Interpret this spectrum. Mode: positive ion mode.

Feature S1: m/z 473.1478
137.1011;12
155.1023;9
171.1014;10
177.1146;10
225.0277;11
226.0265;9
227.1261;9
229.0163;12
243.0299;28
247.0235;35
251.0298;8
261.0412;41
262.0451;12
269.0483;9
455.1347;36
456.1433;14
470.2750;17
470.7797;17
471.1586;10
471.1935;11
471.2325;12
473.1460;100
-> The ion is best explained as C23H18FN8O3+. RT 4.0 min.
Fragment ions: 473.1460 C23H18FN8O3+ (precursor) | 456.1433 C23H17FN8O2+• | 455.1347 C23H16FN8O2+ (loss of H2O) | 269.0483 C15H8FNO3+• | 261.0412 C11H6FN4O3+
